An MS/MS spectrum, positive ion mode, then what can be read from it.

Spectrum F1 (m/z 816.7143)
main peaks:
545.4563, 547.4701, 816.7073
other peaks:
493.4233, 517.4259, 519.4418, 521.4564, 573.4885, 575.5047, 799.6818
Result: Likely formula C51H90O6 ([M+NH4]+, ion C51H94NO6+). Eluted at 587 s.
Peak formulas, by exact mass: 493.4233 C31H57O4+; 521.4564 C33H61O4+; 545.4563 C35H61O4+; 547.4701 C35H63O4+; 799.6818 C51H91O6+ (loss of NH3); 816.7073 precursor

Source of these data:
Source: Homo sapiens
Material: cultured hepatoma cells
Strain: HuH-7 Lok
Medium: delipidated serum DMEM
Method: positive mode QTOF lipidomics
Time: 24 h
Treatment: oleic acid 200 uM
Genotype: empty vector control
Study: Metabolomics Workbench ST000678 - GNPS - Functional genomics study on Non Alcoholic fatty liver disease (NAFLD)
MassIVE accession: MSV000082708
